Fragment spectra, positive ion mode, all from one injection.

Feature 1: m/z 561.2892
ion 84.082: 72 "C5H10N+"; ion 86.097: 1000 "C5H12N+"; ion 89.061: 60 "C4H9O2+"; ion 110.072: 43 "C5H8N3+"; ion 116.071: 63 "C5H10NO2+"; ion 120.081: 31; ion 133.087: 56 "C6H13O3+"; ion 159.077: 46 "C6H11N2O3+"; ion 166.087: 126 "C9H12NO2+"; ion 173.056: 97 "C6H9N2O4+"; ion 173.129: 67 "C8H17N2O2+"; ion 181.050: 37; ion 183.114: 39; ion 198.088: 57 "C8H12N3O3+"; ion 201.124: 126 "C9H17N2O3+"; ion 212.140: 31; ion 213.124: 30; ion 216.099: 34; ion 229.119: 45 "C10H17N2O4+"; ion 230.078: 172 "C8H12N3O5+"; ion 231.171: 85 "C11H23N2O3+"; ion 240.135: 30; ion 267.110: 41 "C11H15N4O4+"; ion 279.171: 490 "C15H23N2O3+"; ion 285.121: 93 "C11H17N4O5+"; ion 287.099: 35; ion 295.105: 106; ion 303.131: 54; ion 313.115: 633; ion 315.109: 40; ion 331.126: 194 "C12H19N4O7+"; ion 366.178: 62; ion 367.162: 49; ion 384.189: 175; ion 412.184: 128 "C17H26N5O7+"; ion 561.284: 64
Annotation: C23H41N6O10+; most likely C23H40N6O10 as [M+H]+. No structure assigned. (p = 0.99). Eluted at 10.6 min.

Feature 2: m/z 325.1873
ion 70.066: 102 "C4H8N+"; ion 72.082: 48 "C4H10N+"; ion 84.045: 23; ion 84.082: 136 "C5H10N+"; ion 86.097: 78 "C5H12N+"; ion 110.072: 29; ion 114.067: 19; ion 116.071: 64 "C5H10NO2+"; ion 120.081: 19; ion 128.071: 24; ion 130.087: 38; ion 132.102: 31; ion 149.071: 38; ion 150.056: 14; ion 151.087: 34; ion 165.055: 44 "C9H9O3+"; ion 166.098: 80 "C8H12N3O+"; ion 167.082: 15; ion 177.067: 406 "C9H9N2O2+"; ion 193.066: 29; ion 194.093: 342 "C9H12N3O2+"; ion 195.063: 71; ion 195.079: 27; ion 206.094: 15; ion 209.081: 27; ion 236.038: 158; ion 236.128: 25; ion 237.134: 14; ion 262.156: 766 "C14H20N3O2+ (loss of CH5NO2)"; ion 263.160: 15; ion 290.151: 120 "C15H20N3O3+ (loss of H2O + NH3)"; ion 307.135: 110; ion 308.025: 19; ion 308.162: 1000 "C15H22N3O4+ (loss of NH3)"; ion 309.168: 23; ion 325.186: 148 "C15H25N4O4+ precursor"
Annotation: Ion C15H25N4O4+; neutral C15H24N4O4, RDBE 6; structure open. Eluted at 10.6 min.

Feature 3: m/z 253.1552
ion 56.050: 12; ion 69.071: 15; ion 70.066: 36; ion 72.082: 12; ion 81.071: 17; ion 82.066: 70 "C5H8N+"; ion 84.045: 12; ion 84.082: 280 "C5H10N+"; ion 86.097: 21; ion 87.045: 10; ion 91.055: 11; ion 93.071: 14; ion 96.082: 37; ion 105.070: 12; ion 110.072: 42; ion 116.071: 23; ion 120.081: 23; ion 130.087: 120 "C6H12NO2+"; ion 148.113: 1000 "C10H14N+"; ion 149.116: 19; ion 156.078: 20; ion 162.128: 16; ion 165.140: 25; ion 166.123: 26; ion 172.113: 33; ion 180.139: 32; ion 189.140: 72 "C12H17N2+ (loss of CH2O2 + H2O)"; ion 190.123: 50 "C12H16NO+ (loss of CH5NO2)"; ion 194.118: 14; ion 207.107: 30; ion 207.150: 54 "C12H19N2O+ (loss of CH2O2)"; ion 211.145: 750 "C11H19N2O2+ (loss of C2H2O)"; ion 212.149: 21; ion 225.161: 112 "C12H21N2O2+ (loss of CO)"; ion 236.141: 12; ion 253.156: 110 "C13H21N2O3+ precursor"
Annotation: The ion is C13H21N2O3+. (p = 0.94). Eluted at 10.6 min.

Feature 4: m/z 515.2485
ion 70.066: 315 "C4H8N+"; ion 72.082: 499 "C4H10N+"; ion 84.082: 89 "C5H10N+"; ion 86.097: 235 "C5H12N+"; ion 102.056: 37; ion 110.072: 54 "C5H8N3+"; ion 112.040: 29; ion 114.067: 59 "C4H8N3O+"; ion 115.051: 51 "C4H7N2O2+"; ion 116.071: 402 "C5H10NO2+"; ion 120.081: 37; ion 127.087: 30; ion 128.071: 29; ion 129.103: 106 "C6H13N2O+"; ion 130.050: 56 "C5H8NO3+"; ion 130.087: 45 "C6H12NO2+"; ion 155.082: 32; ion 156.077: 38; ion 157.098: 38; ion 160.097: 31; ion 169.061: 318 "C7H9N2O3+"; ion 173.093: 554 "C7H13N2O3+"; ion 186.125: 100 "C8H16N3O2+"; ion 187.072: 245 "C7H11N2O4+"; ion 213.087: 25; ion 213.124: 24; ion 214.119: 45; ion 223.145: 99 "C12H19N2O2+"; ion 226.083: 129 "C9H12N3O4+"; ion 229.155: 31; ion 244.094: 1000 "C9H14N3O5+"; ion 251.140: 96 "C13H19N2O3+"; ion 271.141: 32; ion 297.157: 92; ion 315.168: 93; ion 343.163: 59 "C14H23N4O6+"
Annotation: C21H35N6O9+; most likely C21H34N6O9 as [M+H]+. No structure assigned. (p = 0.99). Eluted at 10.6 min.

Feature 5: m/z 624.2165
ion 70.030: 274 "C3H4NO+"; ion 70.066: 297 "C4H8N+"; ion 72.082: 90 "C4H10N+"; ion 84.082: 83 "C5H10N+"; ion 86.097: 117 "C5H12N+"; ion 88.040: 89 "C3H6NO2+"; ion 116.071: 797 "C5H10NO2+"; ion 129.103: 85 "C6H13N2O+"; ion 133.061: 76 "C4H9N2O3+"; ion 136.076: 1000 "C8H10NO+"; ion 158.046: 73 "C6H8NO4+"; ion 182.082: 88 "C9H12NO3+"; ion 185.057: 398 "C7H9N2O4+"; ion 203.067: 82 "C7H11N2O5+"; ion 213.051: 109 "C8H9N2O5+"; ion 231.062: 466 "C8H11N2O6+"; ion 233.093: 63 "C12H13N2O3+"; ion 234.077: 52 "C12H12NO4+"; ion 251.104: 150 "C12H15N2O4+"; ion 255.062: 57 "C10H11N2O6+"; ion 256.094: 64 "C10H14N3O5+"; ion 274.104: 56 "C10H16N3O6+"; ion 279.100: 70 "C13H15N2O5+"; ion 279.135: 290 "C14H19N2O4+"; ion 300.084: 138; ion 318.094: 57; ion 328.079: 184; ion 330.110: 87 "C16H16N3O5+"; ion 346.089: 683 "C12H16N3O9+"; ion 348.120: 117 "C16H18N3O6+"; ion 349.104: 85 "C16H17N2O7+"; ion 394.126: 59 "C17H20N3O8+"; ion 446.121: 54 "C20H20N3O9+"; ion 463.148: 86; ion 464.132: 122 "C20H22N3O10+"; ion 481.159: 122 "C20H25N4O10+"
Annotation: C26H34N5O13+; most likely C26H33N5O13 as [M+H]+. No structure assigned. (p = 0.96). Eluted at 10.7 min.

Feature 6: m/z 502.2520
ion 70.066: 413 "C4H8N+"; ion 72.082: 239 "C4H10N+"; ion 74.061: 88 "C3H8NO+"; ion 84.045: 36; ion 84.082: 90 "C5H10N+"; ion 86.097: 1000 "C5H12N+"; ion 110.072: 50 "C5H8N3+"; ion 114.067: 290 "C4H8N3O+"; ion 116.071: 315 "C5H10NO2+"; ion 126.056: 46 "C6H8NO2+"; ion 127.051: 44 "C5H7N2O2+"; ion 129.103: 35; ion 130.087: 35; ion 143.118: 58 "C7H15N2O+"; ion 156.077: 38; ion 171.113: 65 "C8H15N2O2+"; ion 172.072: 35; ion 173.057: 41 "C6H9N2O4+"; ion 180.078: 65 "C8H10N3O2+"; ion 187.108: 32; ion 187.144: 33; ion 199.108: 68 "C9H15N2O3+"; ion 201.124: 29; ion 215.140: 125 "C10H19N2O3+"; ion 217.119: 388 "C9H17N2O4+"; ion 240.135: 61 "C11H18N3O3+"; ion 256.093: 69 "C10H14N3O5+"; ion 258.146: 102 "C11H20N3O4+"; ion 272.161: 44 "C12H22N3O4+"; ion 274.103: 60; ion 286.141: 67 "C12H20N3O5+"; ion 314.172: 72 "C14H24N3O5+"; ion 341.183: 39; ion 359.194: 59 "C15H27N4O6+"; ion 369.178: 63 "C16H25N4O6+"; ion 387.189: 54 "C16H27N4O7+"
Annotation: C21H36N5O9+; most likely C21H35N5O9 as [M+H]+. No structure assigned. (p = 0.98). Eluted at 10.7 min.

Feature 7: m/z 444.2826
ion 70.066: 419 "C4H8N+"; ion 72.082: 1000 "C4H10N+"; ion 73.048: 89; ion 84.045: 75 "C4H6NO+"; ion 84.082: 176 "C5H10N+"; ion 86.097: 671 "C5H12N+"; ion 91.058: 96; ion 114.067: 149 "C4H8N3O+"; ion 116.071: 246 "C5H10NO2+"; ion 118.087: 73 "C5H12NO2+"; ion 120.081: 62 "C8H10N+"; ion 126.056: 99 "C6H8NO2+"; ion 129.103: 91 "C6H13N2O+"; ion 130.087: 92 "C6H12NO2+"; ion 132.103: 61 "C6H14NO2+"; ion 138.056: 77 "C7H8NO2+"; ion 143.119: 143 "C7H15N2O+"; ion 156.077: 59 "C6H10N3O2+"; ion 157.098: 114 "C7H13N2O2+"; ion 167.056: 68; ion 169.098: 106 "C8H13N2O2+"; ion 171.113: 170 "C8H15N2O2+"; ion 175.109: 62 "C7H15N2O3+"; ion 186.125: 732 "C8H16N3O2+"; ion 200.104: 64 "C8H14N3O3+"; ion 200.140: 95 "C9H18N3O2+"; ion 213.124: 108 "C10H17N2O3+"; ion 214.119: 573 "C9H16N3O3+"; ion 228.135: 96 "C10H18N3O3+"; ion 229.156: 64 "C11H21N2O3+"; ion 231.171: 192 "C11H23N2O3+"; ion 295.095: 80; ion 296.097: 64; ion 297.101: 105; ion 313.188: 90 "C14H25N4O4+"; ion 359.030: 224
Annotation: C20H38N5O6+; most likely C20H37N5O6 as [M+H]+. No structure assigned. (p = 0.99). Eluted at 10.7 min.

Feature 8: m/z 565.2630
ion 56.050: 34; ion 70.066: 198 "C4H8N+"; ion 72.082: 209 "C4H10N+"; ion 84.045: 241 "C4H6NO+"; ion 84.082: 73 "C5H10N+"; ion 86.097: 173 "C5H12N+"; ion 88.040: 92 "C3H6NO2+"; ion 101.072: 1000 "C4H9N2O+"; ion 104.054: 40; ion 110.072: 51 "C5H8N3+"; ion 116.071: 88 "C5H10NO2+"; ion 118.087: 120 "C5H12NO2+"; ion 120.081: 425 "C8H10N+"; ion 127.051: 84 "C5H7N2O2+"; ion 128.071: 36; ion 129.066: 47 "C5H9N2O2+"; ion 129.103: 35; ion 136.076: 35; ion 145.061: 175 "C5H9N2O3+"; ion 150.058: 39; ion 160.098: 49 "C7H14NO3+"; ion 172.072: 242 "C6H10N3O3+"; ion 173.056: 439 "C6H9N2O4+"; ion 186.088: 112 "C7H12N3O3+"; ion 187.108: 61 "C8H15N2O3+"; ion 190.083: 425 "C6H12N3O4+"; ion 201.124: 108 "C9H17N2O3+"; ion 202.127: 40; ion 231.114: 117 "C13H15N2O2+"; ion 231.171: 34; ion 248.140: 35; ion 265.156: 158 "C14H21N2O3+"; ion 266.078: 66 "C11H12N3O5+"; ion 283.105: 174; ion 284.087: 43; ion 301.115: 281 "C11H17N4O6+"
Annotation: The ion is C25H37N6O9+. (p = 1.00). Eluted at 10.7 min.

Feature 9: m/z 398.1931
ion 70.066: 51 "C4H8N+"; ion 72.082: 16; ion 84.082: 56 "C5H10N+"; ion 86.097: 26; ion 110.072: 40 "C5H8N3+"; ion 114.067: 10; ion 116.071: 23; ion 130.087: 16; ion 156.077: 22; ion 178.033: 31; ion 213.124: 14; ion 251.049: 10; ion 307.167: 13; ion 316.167: 56 "C17H22N3O3+ (loss of CH6O4)"; ion 317.150: 33; ion 318.183: 31; ion 319.166: 27; ion 325.177: 21; ion 334.177: 162 "C17H24N3O4+ (loss of CH2O2 + H2O)"; ion 337.177: 43 "C17H25N2O5+ (loss of CH3NO2)"; ion 352.187: 1000 "C17H26N3O5+ (loss of CH2O2)"; ion 353.194: 47; ion 354.204: 41 "C17H28N3O5+ (loss of CO2)"; ion 380.182: 39; ion 398.193: 805 "C18H28N3O7+ precursor"
Annotation: Best ion formula, uncertain: C18H28N3O7+. (p = 0.64). Eluted at 10.8 min.

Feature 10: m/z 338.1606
ion 70.066: 102 "C4H8N+"; ion 72.082: 40 "C4H10N+"; ion 84.045: 31; ion 84.082: 125 "C5H10N+"; ion 86.097: 80 "C5H12N+"; ion 110.072: 55; ion 114.067: 46; ion 116.071: 118 "C5H10NO2+"; ion 130.066: 31; ion 130.087: 30; ion 137.060: 39; ion 147.044: 29; ion 149.060: 34; ion 152.071: 54 "C8H10NO2+"; ion 161.060: 39; ion 162.055: 69 "C9H8NO2+"; ion 164.071: 45 "C9H10NO2+"; ion 173.060: 382 "C11H9O2+"; ion 176.071: 30; ion 178.123: 39; ion 193.051: 36; ion 193.087: 31; ion 208.061: 367 "C10H10NO4+"; ion 209.045: 137 "C10H9O5+"; ion 221.097: 30; ion 222.023: 44; ion 229.123: 55 "C15H17O2+"; ion 239.108: 145 "C16H15O2+ (loss of CH9NO4)"; ion 257.118: 118 "C16H17O3+ (loss of CH7NO3)"; ion 264.160: 34; ion 274.145: 245 "C16H20NO3+ (loss of CH2O2 + H2O)"; ion 275.129: 192 "C16H19O4+ (loss of CH5NO2)"; ion 292.155: 1000 "C16H22NO4+ (loss of CH2O2)"; ion 302.140: 97 "C17H20NO4+ (loss of 2 H2O)"; ion 320.151: 45 "C17H22NO5+ (loss of H2O)"; ion 338.161: 905 "C17H24NO6+ precursor"
Annotation: C17H24NO6+; most likely C17H23NO6 as [M+H]+. No structure assigned. (p = 0.88). Eluted at 10.8 min.

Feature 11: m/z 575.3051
ion 70.066: 296 "C4H8N+"; ion 72.082: 251 "C4H10N+"; ion 74.061: 184 "C3H8NO+"; ion 84.045: 83 "C4H6NO+"; ion 84.082: 123 "C5H10N+"; ion 86.097: 610 "C5H12N+"; ion 88.040: 73 "C3H6NO2+"; ion 101.072: 68 "C4H9N2O+"; ion 116.071: 154 "C5H10NO2+"; ion 118.087: 244 "C5H12NO2+"; ion 129.066: 160 "C5H9N2O2+"; ion 159.077: 537 "C6H11N2O3+"; ion 169.134: 99 "C9H17N2O+"; ion 183.113: 108 "C9H15N2O2+"; ion 185.093: 116 "C8H13N2O3+"; ion 189.124: 249 "C8H17N2O3+"; ion 197.129: 99 "C10H17N2O2+"; ion 200.140: 163 "C9H18N3O2+"; ion 201.124: 1000 "C9H17N2O3+"; ion 207.114: 77 "C11H15N2O2+"; ion 211.108: 63 "C10H15N2O3+"; ion 212.105: 71 "C9H14N3O3+"; ion 213.124: 79 "C10H17N2O3+"; ion 215.140: 101 "C10H19N2O3+"; ion 217.083: 78 "C8H13N2O5+"; ion 227.140: 117 "C11H19N2O3+"; ion 228.135: 74 "C10H18N3O3+"; ion 229.119: 480 "C10H17N2O4+"; ion 230.114: 440 "C9H16N3O4+"; ion 255.135: 88 "C12H19N2O4+"; ion 282.146: 99 "C13H20N3O4+"; ion 284.162: 75 "C13H22N3O4+"; ion 312.157: 131 "C14H22N3O5+"; ion 330.167: 83 "C14H24N3O6+"; ion 345.142: 147 "C13H21N4O7+"; ion 369.178: 154
Annotation: C24H43N6O10+; most likely C24H42N6O10 as [M+H]+. No structure assigned. (p = 0.98). Eluted at 10.8 min.

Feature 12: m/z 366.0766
ion 60.045: 34; ion 70.066: 172 "C4H8N+"; ion 72.082: 45 "C4H10N+"; ion 84.045: 39; ion 84.082: 137 "C5H10N+"; ion 86.097: 124; ion 90.056: 26; ion 95.050: 80 "C6H7O+"; ion 110.072: 56 "C5H8N3+"; ion 114.067: 302 "C4H8N3O+"; ion 116.071: 150 "C5H10NO2+"; ion 120.081: 41 "C8H10N+"; ion 130.087: 42; ion 135.081: 24; ion 143.118: 23; ion 150.078: 29; ion 154.000: 26; ion 156.078: 26; ion 177.092: 37; ion 178.087: 51 "C10H12NO2+"; ion 190.033: 32; ion 195.102: 47; ion 202.033: 39; ion 205.098: 106 "C11H13N2O2+"; ion 211.134: 38; ion 217.044: 46 "C11H9N2OS+"; ion 219.060: 130 "C11H11N2OS+"; ion 245.039: 36; ion 246.023: 104 "C12H8NO3S+"; ion 247.055: 24; ion 263.050: 63 "C12H11N2O3S+"; ion 293.093: 77; ion 320.071: 1000 "C14H14N3O4S+ (loss of CH2O2)"; ion 321.074: 34; ion 322.088: 32; ion 366.076: 184 "C15H16N3O6S+ precursor"
Annotation: C15H16N3O6S+ fits the precursor and fragments; [M+H]+ of C15H15N3O6S. Structure not assigned. Eluted at 10.8 min.

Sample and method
Source given for the study: C57BL/6
Instrument: Q-Exactive
Study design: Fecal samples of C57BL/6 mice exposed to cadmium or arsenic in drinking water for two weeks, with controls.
Method: nanoLC Q-Exactive positive DDA
Project: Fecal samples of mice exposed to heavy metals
